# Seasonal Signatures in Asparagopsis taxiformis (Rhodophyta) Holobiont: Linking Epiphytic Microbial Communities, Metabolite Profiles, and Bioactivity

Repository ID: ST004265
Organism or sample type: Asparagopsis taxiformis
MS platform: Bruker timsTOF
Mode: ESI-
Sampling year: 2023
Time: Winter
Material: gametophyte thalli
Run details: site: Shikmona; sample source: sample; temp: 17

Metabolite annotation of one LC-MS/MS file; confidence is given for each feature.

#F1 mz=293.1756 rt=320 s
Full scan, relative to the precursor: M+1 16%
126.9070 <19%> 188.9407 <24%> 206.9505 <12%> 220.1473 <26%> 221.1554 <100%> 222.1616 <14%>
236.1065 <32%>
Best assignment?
Likely formula C17H26O4 ([M-H]-, ion C17H25O4-).
Peak assignments: 236.1065 C13H16O4-•; 221.1554 C14H21O2- loss of C3H4O2; 220.1473 C14H20O2-•
Chance of each structure for C17H26O4 [M-H]-: CC(C)(C)C1=CC(O)(CCC(=O)O)C=C(C(C)(C)C)C1=O, p=11%; (3,5-ditert-butyl-4-hydroxyphenyl) 3-hydroxypropanoate, CC(C)(C)c1cc(OC(=O)CCO)cc(C(C)(C)C)c1O, p=8%; none of these, p=81%

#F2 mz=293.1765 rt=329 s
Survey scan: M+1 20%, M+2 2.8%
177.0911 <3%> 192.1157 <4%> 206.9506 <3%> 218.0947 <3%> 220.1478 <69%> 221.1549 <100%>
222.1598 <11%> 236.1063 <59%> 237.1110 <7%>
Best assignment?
Composition C17H25O4-; not identified further. Class: Prenol lipids.
Peak assignments: 236.1063 C13H16O4-•; 221.1549 C14H21O2- loss of C3H4O2; 220.1478 C14H20O2-•

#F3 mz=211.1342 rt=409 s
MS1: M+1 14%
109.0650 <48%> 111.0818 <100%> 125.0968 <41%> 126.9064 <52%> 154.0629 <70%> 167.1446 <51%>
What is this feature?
Likely formula C12H20O3 ([M-H]-, ion C12H19O3-).
Peak assignments: 167.1446 C11H19O- loss of CO2; 154.0629 C8H10O3-•; 125.0968 C8H13O- loss of C4H6O2; 111.0818 C7H11O-; 109.0650 C7H9O-
Chance of each structure for C12H20O3 [M-H]-: 2-tert-butyl-5,5-dimethyl-4-oxohex-2-enoic acid, CC(C)(C)C(=O)C=C(C(=O)O)C(C)(C)C, p=6%; 3,3-bis(2-methylpropyl)oxolane-2,5-dione, CC(C)CC1(CC(C)C)CC(=O)OC1=O, p=6%; 3,5-ditert-butyl-5-hydroxyfuran-2-one, CC(C)(C)C1=CC(O)(C(C)(C)C)OC1=O, p=6%; 3,4-ditert-butyloxolane-2,5-dione, CC(C)(C)C1C(=O)OC(=O)C1C(C)(C)C, p=3%; none of these, p=79%

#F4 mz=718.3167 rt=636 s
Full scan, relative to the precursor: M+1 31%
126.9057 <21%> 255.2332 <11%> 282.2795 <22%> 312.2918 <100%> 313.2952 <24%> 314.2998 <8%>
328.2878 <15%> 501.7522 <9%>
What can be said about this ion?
Formula C37H43F2N7O6 ([M-H]-), rings plus double bonds: 19. No structure assigned.
Peak assignments: 255.2332 C16H31O2-

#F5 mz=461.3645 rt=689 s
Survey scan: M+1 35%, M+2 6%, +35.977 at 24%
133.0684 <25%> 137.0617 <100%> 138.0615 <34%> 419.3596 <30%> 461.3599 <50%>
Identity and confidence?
Composition C29H49O4-; not identified further.
Peak assignments: 461.3599 precursor; 137.0617 C8H9O2-
Chance of each structure for C29H50O4 [M-H]-: CC(=O)C12OC(C)(CCCC(C)CCCC(C)CCCC(C)C)CCC1(O)C(=O)C(C)=C2C, p=28%; none of these, p=72%
